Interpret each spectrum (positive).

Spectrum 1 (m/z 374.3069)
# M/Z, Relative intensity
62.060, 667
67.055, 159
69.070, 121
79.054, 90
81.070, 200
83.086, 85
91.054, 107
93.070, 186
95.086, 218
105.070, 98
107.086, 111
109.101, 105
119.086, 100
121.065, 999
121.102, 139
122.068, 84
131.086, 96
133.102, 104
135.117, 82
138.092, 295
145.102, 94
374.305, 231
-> Fragments are those of a N-acylethanolamine. Mass fits NAE 22:5, C24H39NO2, as [M+H]+. The chain is known only by its carbons and double bonds. RT = 5.5 min.
Peaks: m/z 374.305 C24H40NO2+ precursor | m/z 145.102 C11H13+ | m/z 138.092 C8H12NO+ | m/z 135.117 C10H15+ | m/z 133.102 C10H13+ | m/z 131.086 C10H11+ | m/z 121.065 C8H9O+ | m/z 119.086 C9H11+ | m/z 109.101 C8H13+ | m/z 107.086 C8H11+ | m/z 105.070 C8H9+ | m/z 95.086 C7H11+ | m/z 93.070 C7H9+ | m/z 91.054 C7H7+ | m/z 83.086 C6H11+ | m/z 81.070 C6H9+ | m/z 79.054 C6H7+ | m/z 69.070 C5H9+ | m/z 67.055 C5H7+ | m/z 62.060 C2H8NO+

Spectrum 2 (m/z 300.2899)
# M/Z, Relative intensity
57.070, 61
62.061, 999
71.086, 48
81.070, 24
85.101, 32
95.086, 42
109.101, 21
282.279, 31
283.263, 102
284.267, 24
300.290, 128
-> Putatively Palmitoylethanolamide (C18H37NO2, [M+H]+): C(CCC)CCCCCCCCCCCC(=O)NCCO Chain, branch and double-bond positions are not determined. RT = 5.5 min.
Peaks: m/z 300.290 C18H38NO2+ precursor | m/z 283.263 C18H35O2+ | m/z 282.279 C18H36NO+ | m/z 109.101 C8H13+ | m/z 95.086 C7H11+ | m/z 85.101 C6H13+ | m/z 81.070 C6H9+ | m/z 71.086 C5H11+ | m/z 62.061 C2H8NO+ | m/z 57.070 C4H9+

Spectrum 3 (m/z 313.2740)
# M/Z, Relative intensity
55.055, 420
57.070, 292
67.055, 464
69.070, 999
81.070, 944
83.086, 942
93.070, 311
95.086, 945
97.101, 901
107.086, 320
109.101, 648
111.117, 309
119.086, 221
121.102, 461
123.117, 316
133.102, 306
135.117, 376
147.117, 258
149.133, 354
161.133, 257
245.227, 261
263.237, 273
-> Ion formula C19H37O3+; adduct and structure open. RT = 5.5 min.
Peaks: m/z 263.237 C18H31O+ | m/z 245.227 C18H29+ | m/z 161.133 C12H17+ | m/z 149.133 C11H17+ | m/z 147.117 C11H15+ | m/z 135.117 C10H15+ | m/z 133.102 C10H13+ | m/z 123.117 C9H15+ | m/z 119.086 C9H11+ | m/z 111.117 C8H15+ | m/z 109.101 C8H13+ | m/z 107.086 C8H11+ | m/z 97.101 C7H13+ | m/z 95.086 C7H11+ | m/z 93.070 C7H9+ | m/z 83.086 C6H11+ | m/z 81.070 C6H9+ | m/z 69.070 C5H9+ | m/z 67.055 C5H7+ | m/z 57.070 C4H9+ | m/z 55.055 C4H7+

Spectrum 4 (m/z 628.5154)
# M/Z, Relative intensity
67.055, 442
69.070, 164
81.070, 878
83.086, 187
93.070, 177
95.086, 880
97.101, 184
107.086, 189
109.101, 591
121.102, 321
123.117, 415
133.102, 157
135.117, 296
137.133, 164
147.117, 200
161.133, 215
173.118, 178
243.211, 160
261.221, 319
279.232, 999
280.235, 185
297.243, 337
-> Ion C36H70NO7+, likely [M+NH4]+ of C36H66O7; structure open. RT = 5.5 min.
Peaks: m/z 297.243 C18H33O3+ | m/z 279.232 C18H31O2+ | m/z 261.221 C18H29O+ | m/z 243.211 C18H27+ | m/z 173.118 C9H17O3+ | m/z 161.133 C12H17+ | m/z 147.117 C11H15+ | m/z 137.133 C10H17+ | m/z 135.117 C10H15+ | m/z 133.102 C10H13+ | m/z 123.117 C9H15+ | m/z 109.101 C8H13+ | m/z 107.086 C8H11+ | m/z 97.101 C7H13+ | m/z 95.086 C7H11+ | m/z 93.070 C7H9+ | m/z 83.086 C6H11+ | m/z 81.070 C6H9+ | m/z 69.070 C5H9+ | m/z 67.055 C5H7+

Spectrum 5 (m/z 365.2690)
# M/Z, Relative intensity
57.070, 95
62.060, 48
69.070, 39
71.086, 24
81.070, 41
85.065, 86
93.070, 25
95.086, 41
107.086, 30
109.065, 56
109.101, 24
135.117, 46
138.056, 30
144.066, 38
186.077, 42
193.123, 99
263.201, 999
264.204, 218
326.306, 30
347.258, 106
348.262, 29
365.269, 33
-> Ion formula C22H37O4+; adduct and structure open. RT = 5.6 min.
Peaks: m/z 365.269 C22H37O4+ precursor | m/z 347.258 C22H35O3+ | m/z 263.201 C17H27O2+ | m/z 193.123 C12H17O2+ | m/z 135.117 C10H15+ | m/z 109.065 C7H9O+ | m/z 95.086 C7H11+ | m/z 85.065 C5H9O+ | m/z 81.070 C6H9+ | m/z 57.070 C4H9+

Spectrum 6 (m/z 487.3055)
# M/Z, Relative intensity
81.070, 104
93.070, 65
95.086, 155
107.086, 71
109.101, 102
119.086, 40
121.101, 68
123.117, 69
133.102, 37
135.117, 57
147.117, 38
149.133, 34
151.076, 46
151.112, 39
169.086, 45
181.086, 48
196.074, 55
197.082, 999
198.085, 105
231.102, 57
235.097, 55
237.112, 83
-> Ion formula C29H43O6+; adduct and structure open. RT = 5.6 min.
Peaks: m/z 237.112 C13H17O4+ | m/z 235.097 C13H15O4+ | m/z 231.102 C14H15O3+ | m/z 197.082 C10H13O4+ | m/z 181.086 C10H13O3+ | m/z 169.086 C9H13O3+ | m/z 151.076 C9H11O2+ | m/z 135.117 C10H15+ | m/z 123.117 C9H15+ | m/z 119.086 C9H11+ | m/z 109.101 C8H13+ | m/z 107.086 C8H11+ | m/z 95.086 C7H11+ | m/z 93.070 C7H9+ | m/z 81.070 C6H9+

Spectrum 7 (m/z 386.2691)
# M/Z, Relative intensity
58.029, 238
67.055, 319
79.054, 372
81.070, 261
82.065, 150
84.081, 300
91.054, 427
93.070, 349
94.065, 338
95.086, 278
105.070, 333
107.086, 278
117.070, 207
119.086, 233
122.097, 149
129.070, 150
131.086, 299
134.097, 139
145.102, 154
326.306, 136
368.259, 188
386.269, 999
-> Ion formula C24H36NO3+; adduct and structure open. RT = 5.6 min.
Peaks: m/z 386.269 C24H36NO3+ precursor | m/z 368.259 C24H34NO2+ | m/z 145.102 C11H13+ | m/z 134.097 C9H12N+ | m/z 131.086 C10H11+ | m/z 129.070 C10H9+ | m/z 122.097 C8H12N+ | m/z 119.086 C9H11+ | m/z 117.070 C9H9+ | m/z 107.086 C8H11+ | m/z 105.070 C8H9+ | m/z 95.086 C7H11+ | m/z 94.065 C6H8N+ | m/z 93.070 C7H9+ | m/z 91.054 C7H7+ | m/z 84.081 C5H10N+ | m/z 82.065 C5H8N+ | m/z 81.070 C6H9+ | m/z 79.054 C6H7+ | m/z 67.055 C5H7+ | m/z 58.029 C2H4NO+

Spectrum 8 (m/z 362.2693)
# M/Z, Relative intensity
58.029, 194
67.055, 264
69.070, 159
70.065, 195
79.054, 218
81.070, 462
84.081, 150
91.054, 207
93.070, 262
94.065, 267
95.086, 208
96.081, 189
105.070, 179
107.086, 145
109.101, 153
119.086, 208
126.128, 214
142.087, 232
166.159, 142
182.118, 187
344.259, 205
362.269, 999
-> Ion formula C22H36NO3+; adduct and structure open. RT = 5.6 min.
Peaks: m/z 362.269 C22H36NO3+ precursor | m/z 344.259 C22H34NO2+ | m/z 182.118 C10H16NO2+ | m/z 166.159 C11H20N+ | m/z 142.087 C7H12NO2+ | m/z 126.128 C8H16N+ | m/z 119.086 C9H11+ | m/z 109.101 C8H13+ | m/z 107.086 C8H11+ | m/z 105.070 C8H9+ | m/z 96.081 C6H10N+ | m/z 95.086 C7H11+ | m/z 94.065 C6H8N+ | m/z 93.070 C7H9+ | m/z 91.054 C7H7+ | m/z 84.081 C5H10N+ | m/z 81.070 C6H9+ | m/z 79.054 C6H7+ | m/z 70.065 C4H8N+ | m/z 69.070 C5H9+ | m/z 67.055 C5H7+ | m/z 58.029 C2H4NO+

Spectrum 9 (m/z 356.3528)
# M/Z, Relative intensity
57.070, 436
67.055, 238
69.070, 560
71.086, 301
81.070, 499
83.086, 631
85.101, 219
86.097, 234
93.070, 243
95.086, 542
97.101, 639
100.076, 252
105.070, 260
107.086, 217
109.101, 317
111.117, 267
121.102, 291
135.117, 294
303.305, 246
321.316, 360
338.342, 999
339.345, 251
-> Ion C22H46NO2+, likely [M+H]+ of C22H45NO2; structure open. RT = 5.6 min.
Peaks: m/z 338.342 C22H44NO+ | m/z 321.316 C22H41O+ | m/z 303.305 C22H39+ | m/z 135.117 C10H15+ | m/z 111.117 C8H15+ | m/z 109.101 C8H13+ | m/z 107.086 C8H11+ | m/z 105.070 C8H9+ | m/z 100.076 C5H10NO+ | m/z 97.101 C7H13+ | m/z 95.086 C7H11+ | m/z 93.070 C7H9+ | m/z 86.097 C5H12N+ | m/z 85.101 C6H13+ | m/z 83.086 C6H11+ | m/z 81.070 C6H9+ | m/z 71.086 C5H11+ | m/z 69.070 C5H9+ | m/z 67.055 C5H7+ | m/z 57.070 C4H9+

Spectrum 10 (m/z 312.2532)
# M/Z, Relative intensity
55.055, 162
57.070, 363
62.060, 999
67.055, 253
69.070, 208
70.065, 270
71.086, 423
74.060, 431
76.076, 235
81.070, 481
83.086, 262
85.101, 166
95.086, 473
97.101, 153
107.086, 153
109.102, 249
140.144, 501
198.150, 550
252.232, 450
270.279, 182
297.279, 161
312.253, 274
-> Best ion formula, uncertain: C18H34NO3+. RT = 5.6 min.
Peaks: m/z 312.253 C18H34NO3+ precursor | m/z 252.232 C16H30NO+ | m/z 198.150 C11H20NO2+ | m/z 140.144 C9H18N+ | m/z 109.102 C8H13+ | m/z 107.086 C8H11+ | m/z 97.101 C7H13+ | m/z 95.086 C7H11+ | m/z 85.101 C6H13+ | m/z 83.086 C6H11+ | m/z 81.070 C6H9+ | m/z 76.076 C3H10NO+ | m/z 74.060 C3H8NO+ | m/z 71.086 C5H11+ | m/z 70.065 C4H8N+ | m/z 69.070 C5H9+ | m/z 67.055 C5H7+ | m/z 62.060 C2H8NO+ | m/z 57.070 C4H9+ | m/z 55.055 C4H7+

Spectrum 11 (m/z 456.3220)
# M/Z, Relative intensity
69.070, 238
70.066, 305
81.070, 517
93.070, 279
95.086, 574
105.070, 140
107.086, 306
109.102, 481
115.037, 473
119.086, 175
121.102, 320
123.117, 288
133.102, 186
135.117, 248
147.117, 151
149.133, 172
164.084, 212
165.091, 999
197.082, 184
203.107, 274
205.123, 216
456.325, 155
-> Level 4: C27H41N3O3 | [M+H]+. RT = 5.7 min.
Peaks: m/z 456.325 C27H42N3O3+ precursor | m/z 205.123 C13H17O2+ | m/z 203.107 C13H15O2+ | m/z 165.091 C10H13O2+ | m/z 164.084 C10H12O2+• | m/z 149.133 C11H17+ | m/z 147.117 C11H15+ | m/z 135.117 C10H15+ | m/z 133.102 C10H13+ | m/z 123.117 C9H15+ | m/z 119.086 C9H11+ | m/z 109.102 C8H13+ | m/z 107.086 C8H11+ | m/z 105.070 C8H9+ | m/z 95.086 C7H11+ | m/z 93.070 C7H9+ | m/z 81.070 C6H9+ | m/z 70.066 C4H8N+ | m/z 69.070 C5H9+

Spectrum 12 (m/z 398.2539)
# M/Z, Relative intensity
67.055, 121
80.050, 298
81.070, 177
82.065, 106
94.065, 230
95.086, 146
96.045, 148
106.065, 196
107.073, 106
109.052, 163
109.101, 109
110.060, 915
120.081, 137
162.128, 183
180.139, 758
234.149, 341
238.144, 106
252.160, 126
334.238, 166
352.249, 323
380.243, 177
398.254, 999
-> Ion formula C21H36NO6+; adduct and structure open. RT = 5.7 min.
Peaks: m/z 398.254 C21H36NO6+ precursor | m/z 380.243 C21H34NO5+ | m/z 352.249 C20H34NO4+ | m/z 334.238 C20H32NO3+ | m/z 252.160 C14H22NO3+ | m/z 238.144 C13H20NO3+ | m/z 234.149 C14H20NO2+ | m/z 180.139 C11H18NO+ | m/z 162.128 C11H16N+ | m/z 120.081 C8H10N+ | m/z 110.060 C6H8NO+ | m/z 109.101 C8H13+ | m/z 109.052 C6H7NO+• | m/z 107.073 C7H9N+• | m/z 106.065 C7H8N+ | m/z 96.045 C5H6NO+ | m/z 95.086 C7H11+ | m/z 94.065 C6H8N+ | m/z 82.065 C5H8N+ | m/z 81.070 C6H9+ | m/z 80.050 C5H6N+ | m/z 67.055 C5H7+

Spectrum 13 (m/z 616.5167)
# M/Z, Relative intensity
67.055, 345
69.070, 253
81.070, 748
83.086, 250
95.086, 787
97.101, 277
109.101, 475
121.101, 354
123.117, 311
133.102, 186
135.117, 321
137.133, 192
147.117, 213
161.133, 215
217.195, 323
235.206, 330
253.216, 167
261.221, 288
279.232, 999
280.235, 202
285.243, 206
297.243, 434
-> Ion C35H70NO7+, likely [M+NH4]+ of C35H66O7; structure open. RT = 5.7 min.
Peaks: m/z 297.243 C18H33O3+ | m/z 285.243 C17H33O3+ | m/z 279.232 C18H31O2+ | m/z 261.221 C18H29O+ | m/z 253.216 C16H29O2+ | m/z 235.206 C16H27O+ | m/z 217.195 C16H25+ | m/z 161.133 C12H17+ | m/z 147.117 C11H15+ | m/z 137.133 C10H17+ | m/z 135.117 C10H15+ | m/z 133.102 C10H13+ | m/z 123.117 C9H15+ | m/z 109.101 C8H13+ | m/z 97.101 C7H13+ | m/z 95.086 C7H11+ | m/z 83.086 C6H11+ | m/z 81.070 C6H9+ | m/z 69.070 C5H9+ | m/z 67.055 C5H7+

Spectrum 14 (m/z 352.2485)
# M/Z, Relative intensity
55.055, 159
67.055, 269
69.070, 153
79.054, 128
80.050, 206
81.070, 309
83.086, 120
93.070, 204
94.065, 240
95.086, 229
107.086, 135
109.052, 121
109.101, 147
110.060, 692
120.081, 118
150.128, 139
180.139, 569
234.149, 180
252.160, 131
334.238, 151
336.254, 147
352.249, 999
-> Ion formula C20H34NO4+; adduct and structure open. RT = 5.7 min.
Peaks: m/z 352.249 C20H34NO4+ precursor | m/z 334.238 C20H32NO3+ | m/z 252.160 C14H22NO3+ | m/z 234.149 C14H20NO2+ | m/z 180.139 C11H18NO+ | m/z 150.128 C10H16N+ | m/z 120.081 C8H10N+ | m/z 110.060 C6H8NO+ | m/z 109.101 C8H13+ | m/z 109.052 C6H7NO+• | m/z 107.086 C8H11+ | m/z 95.086 C7H11+ | m/z 94.065 C6H8N+ | m/z 93.070 C7H9+ | m/z 83.086 C6H11+ | m/z 81.070 C6H9+ | m/z 80.050 C5H6N+ | m/z 79.054 C6H7+ | m/z 69.070 C5H9+ | m/z 67.055 C5H7+ | m/z 55.055 C4H7+

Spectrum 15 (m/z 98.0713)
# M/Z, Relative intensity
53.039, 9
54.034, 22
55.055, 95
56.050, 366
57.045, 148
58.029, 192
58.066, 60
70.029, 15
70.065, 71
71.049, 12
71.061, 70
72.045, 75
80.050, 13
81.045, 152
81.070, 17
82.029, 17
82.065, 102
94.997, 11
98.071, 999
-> Ion formula C4H8N3+; adduct and structure open. RT = 5.7 min.
Peaks: m/z 98.071 C4H8N3+ precursor | m/z 81.045 C4H5N2+ | m/z 71.061 C3H7N2+ | m/z 58.066 C3H8N+ | m/z 57.045 C2H5N2+ | m/z 56.050 C3H6N+ | m/z 54.034 C3H4N+

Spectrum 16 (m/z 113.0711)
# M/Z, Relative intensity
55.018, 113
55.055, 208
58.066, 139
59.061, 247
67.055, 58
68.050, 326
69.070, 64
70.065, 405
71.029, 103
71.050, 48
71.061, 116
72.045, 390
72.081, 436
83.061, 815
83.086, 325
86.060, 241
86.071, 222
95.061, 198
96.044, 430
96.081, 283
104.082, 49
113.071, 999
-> Ion formula C5H9N2O+; adduct and structure open. RT = 5.7 min.
Peaks: m/z 113.071 C5H9N2O+ precursor | m/z 96.044 C5H6NO+ | m/z 95.061 C5H7N2+ | m/z 86.060 C4H8NO+ | m/z 83.061 C4H7N2+ | m/z 72.045 C3H6NO+ | m/z 71.061 C3H7N2+ | m/z 71.050 C4H7O+ | m/z 70.065 C4H8N+ | m/z 68.050 C4H6N+ | m/z 59.061 C2H7N2+ | m/z 58.066 C3H8N+ | m/z 55.055 C4H7+ | m/z 55.018 C3H3O+

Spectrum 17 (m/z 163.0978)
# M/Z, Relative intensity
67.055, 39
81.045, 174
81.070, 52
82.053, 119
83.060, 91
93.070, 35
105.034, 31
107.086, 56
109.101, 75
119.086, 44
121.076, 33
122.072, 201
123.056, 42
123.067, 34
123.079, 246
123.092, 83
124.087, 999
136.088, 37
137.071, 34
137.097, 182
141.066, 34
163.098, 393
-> Ion formula C8H11N4+; adduct and structure open. RT = 5.7 min.
Peaks: m/z 163.098 C8H11N4+ precursor | m/z 124.087 C6H10N3+ | m/z 123.092 C7H11N2+ | m/z 123.079 C6H9N3+• | m/z 122.072 C6H8N3+ | m/z 83.060 C4H7N2+ | m/z 81.070 C6H9+ | m/z 81.045 C4H5N2+

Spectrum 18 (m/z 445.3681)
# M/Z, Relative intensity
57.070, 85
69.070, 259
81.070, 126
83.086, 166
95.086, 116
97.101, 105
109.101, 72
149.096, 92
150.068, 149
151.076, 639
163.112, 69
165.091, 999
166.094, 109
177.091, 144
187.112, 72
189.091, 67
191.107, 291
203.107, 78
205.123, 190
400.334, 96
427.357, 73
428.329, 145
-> Best ion formula, uncertain: C29H49O3+. RT = 5.7 min.
Peaks: m/z 427.357 C29H47O2+ | m/z 205.123 C13H17O2+ | m/z 203.107 C13H15O2+ | m/z 191.107 C12H15O2+ | m/z 189.091 C12H13O2+ | m/z 187.112 C13H15O+ | m/z 177.091 C11H13O2+ | m/z 165.091 C10H13O2+ | m/z 163.112 C11H15O+ | m/z 151.076 C9H11O2+ | m/z 150.068 C9H10O2+• | m/z 149.096 C10H13O+ | m/z 109.101 C8H13+ | m/z 97.101 C7H13+ | m/z 95.086 C7H11+ | m/z 83.086 C6H11+ | m/z 81.070 C6H9+ | m/z 69.070 C5H9+ | m/z 57.070 C4H9+
Ranked candidates for C29H48O3 [M+H]+: Cc1c(C)c2c(c(C)c1O)CC(=O)C(C)(CCCC(C)CCCC(C)CCCC(C)C)O2 (4%) | Cc1c(C)c2c(c(C)c1O)CCC(C)(CCCC(C)CCCC(C)CCCC1(C)CO1)O2 (in silico) (3%) | Cc1c(C)c2c(c(C)c1O)CCC(C)(CCCC(C)CCCC(C)CCCC(C)C=O)O2 (in silico) (3%) | something else (90%)

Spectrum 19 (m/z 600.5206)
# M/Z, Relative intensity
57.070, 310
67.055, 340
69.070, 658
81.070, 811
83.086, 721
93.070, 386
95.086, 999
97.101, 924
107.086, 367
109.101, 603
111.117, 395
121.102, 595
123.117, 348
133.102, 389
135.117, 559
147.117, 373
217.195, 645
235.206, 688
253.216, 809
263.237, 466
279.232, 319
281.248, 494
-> Ion C35H70NO6+, likely [M+NH4]+ of C35H66O6; structure open. RT = 5.7 min.
Peaks: m/z 281.248 C18H33O2+ | m/z 279.232 C18H31O2+ | m/z 263.237 C18H31O+ | m/z 253.216 C16H29O2+ | m/z 235.206 C16H27O+ | m/z 217.195 C16H25+ | m/z 147.117 C11H15+ | m/z 135.117 C10H15+ | m/z 133.102 C10H13+ | m/z 123.117 C9H15+ | m/z 111.117 C8H15+ | m/z 109.101 C8H13+ | m/z 107.086 C8H11+ | m/z 97.101 C7H13+ | m/z 95.086 C7H11+ | m/z 93.070 C7H9+ | m/z 83.086 C6H11+ | m/z 81.070 C6H9+ | m/z 69.070 C5H9+ | m/z 67.055 C5H7+ | m/z 57.070 C4H9+

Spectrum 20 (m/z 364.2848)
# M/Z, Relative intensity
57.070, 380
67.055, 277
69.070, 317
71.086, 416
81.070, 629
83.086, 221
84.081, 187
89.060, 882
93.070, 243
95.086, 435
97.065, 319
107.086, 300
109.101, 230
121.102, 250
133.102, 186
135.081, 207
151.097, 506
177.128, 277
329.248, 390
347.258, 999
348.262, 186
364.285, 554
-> Ion formula C22H38NO3+; adduct and structure open. RT = 5.7 min.
Peaks: m/z 364.285 C22H38NO3+ precursor | m/z 347.258 C22H35O3+ | m/z 329.248 C22H33O2+ | m/z 177.128 C12H17O+ | m/z 135.081 C9H11O+ | m/z 133.102 C10H13+ | m/z 109.101 C8H13+ | m/z 107.086 C8H11+ | m/z 97.065 C6H9O+ | m/z 95.086 C7H11+ | m/z 93.070 C7H9+ | m/z 84.081 C5H10N+ | m/z 83.086 C6H11+ | m/z 81.070 C6H9+ | m/z 71.086 C5H11+ | m/z 69.070 C5H9+ | m/z 67.055 C5H7+ | m/z 57.070 C4H9+

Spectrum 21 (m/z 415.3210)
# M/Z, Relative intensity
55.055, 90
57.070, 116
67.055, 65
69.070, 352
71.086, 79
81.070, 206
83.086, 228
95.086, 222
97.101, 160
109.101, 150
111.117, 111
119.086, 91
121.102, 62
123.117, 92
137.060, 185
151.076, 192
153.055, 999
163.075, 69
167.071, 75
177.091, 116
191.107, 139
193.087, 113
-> Ion formula C27H43O3+; adduct and structure open. RT = 5.8 min.
Peaks: m/z 193.087 C11H13O3+ | m/z 191.107 C12H15O2+ | m/z 177.091 C11H13O2+ | m/z 167.071 C9H11O3+ | m/z 163.075 C10H11O2+ | m/z 153.055 C8H9O3+ | m/z 151.076 C9H11O2+ | m/z 137.060 C8H9O2+ | m/z 123.117 C9H15+ | m/z 119.086 C9H11+ | m/z 111.117 C8H15+ | m/z 109.101 C8H13+ | m/z 97.101 C7H13+ | m/z 95.086 C7H11+ | m/z 83.086 C6H11+ | m/z 81.070 C6H9+ | m/z 71.086 C5H11+ | m/z 69.070 C5H9+ | m/z 67.055 C5H7+ | m/z 57.070 C4H9+ | m/z 55.055 C4H7+

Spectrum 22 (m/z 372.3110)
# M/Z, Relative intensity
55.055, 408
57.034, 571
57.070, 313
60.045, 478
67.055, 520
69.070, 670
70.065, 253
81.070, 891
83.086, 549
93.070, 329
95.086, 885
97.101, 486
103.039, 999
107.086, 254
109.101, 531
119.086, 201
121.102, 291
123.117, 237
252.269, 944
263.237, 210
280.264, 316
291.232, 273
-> Ion formula C21H42NO4+; adduct and structure open. RT = 5.8 min.
Peaks: m/z 291.232 C19H31O2+ | m/z 280.264 C18H34NO+ | m/z 263.237 C18H31O+ | m/z 252.269 C17H34N+ | m/z 123.117 C9H15+ | m/z 119.086 C9H11+ | m/z 109.101 C8H13+ | m/z 107.086 C8H11+ | m/z 103.039 C4H7O3+ | m/z 97.101 C7H13+ | m/z 95.086 C7H11+ | m/z 93.070 C7H9+ | m/z 83.086 C6H11+ | m/z 81.070 C6H9+ | m/z 69.070 C5H9+ | m/z 67.055 C5H7+ | m/z 57.070 C4H9+ | m/z 57.034 C3H5O+ | m/z 55.055 C4H7+

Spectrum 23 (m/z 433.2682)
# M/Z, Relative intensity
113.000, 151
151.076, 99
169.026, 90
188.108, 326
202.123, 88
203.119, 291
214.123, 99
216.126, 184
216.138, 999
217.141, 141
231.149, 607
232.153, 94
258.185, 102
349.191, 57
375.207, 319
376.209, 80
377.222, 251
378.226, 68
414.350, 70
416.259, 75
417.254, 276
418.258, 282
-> Unknown. RT = 5.8 min

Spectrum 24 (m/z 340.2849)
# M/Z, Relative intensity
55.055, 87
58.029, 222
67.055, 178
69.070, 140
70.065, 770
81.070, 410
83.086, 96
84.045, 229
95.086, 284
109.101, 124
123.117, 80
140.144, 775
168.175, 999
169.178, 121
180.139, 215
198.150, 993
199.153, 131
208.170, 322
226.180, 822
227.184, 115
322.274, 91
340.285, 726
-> Ion formula C20H38NO3+; adduct and structure open. RT = 5.8 min.
Peaks: m/z 340.285 C20H38NO3+ precursor | m/z 322.274 C20H36NO2+ | m/z 226.180 C13H24NO2+ | m/z 208.170 C13H22NO+ | m/z 198.150 C11H20NO2+ | m/z 180.139 C11H18NO+ | m/z 168.175 C11H22N+ | m/z 140.144 C9H18N+ | m/z 123.117 C9H15+ | m/z 109.101 C8H13+ | m/z 95.086 C7H11+ | m/z 84.045 C4H6NO+ | m/z 83.086 C6H11+ | m/z 81.070 C6H9+ | m/z 70.065 C4H8N+ | m/z 69.070 C5H9+ | m/z 67.055 C5H7+ | m/z 58.029 C2H4NO+ | m/z 55.055 C4H7+

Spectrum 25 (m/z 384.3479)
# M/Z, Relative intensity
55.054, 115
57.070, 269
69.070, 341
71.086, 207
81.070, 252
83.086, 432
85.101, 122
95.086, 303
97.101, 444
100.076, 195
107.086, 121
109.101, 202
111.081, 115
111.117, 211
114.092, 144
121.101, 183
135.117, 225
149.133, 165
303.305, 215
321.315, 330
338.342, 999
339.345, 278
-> Ion C23H46NO3+, likely [M+H]+ of C23H45NO3; structure open. RT = 5.8 min.
Peaks: m/z 338.342 C22H44NO+ | m/z 321.315 C22H41O+ | m/z 303.305 C22H39+ | m/z 149.133 C11H17+ | m/z 135.117 C10H15+ | m/z 114.092 C6H12NO+ | m/z 111.117 C8H15+ | m/z 111.081 C7H11O+ | m/z 109.101 C8H13+ | m/z 107.086 C8H11+ | m/z 100.076 C5H10NO+ | m/z 97.101 C7H13+ | m/z 95.086 C7H11+ | m/z 85.101 C6H13+ | m/z 83.086 C6H11+ | m/z 81.070 C6H9+ | m/z 71.086 C5H11+ | m/z 69.070 C5H9+ | m/z 57.070 C4H9+ | m/z 55.054 C4H7+

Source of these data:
Species: Mus musculus
Mass spectrometer: Q-Exactive
Study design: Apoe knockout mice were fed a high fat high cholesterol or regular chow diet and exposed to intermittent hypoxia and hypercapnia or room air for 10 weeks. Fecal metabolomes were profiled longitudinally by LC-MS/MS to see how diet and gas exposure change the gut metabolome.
Material: feces
Genotype: Apoe knockout
Data set: ApoEKO IHC mousegut
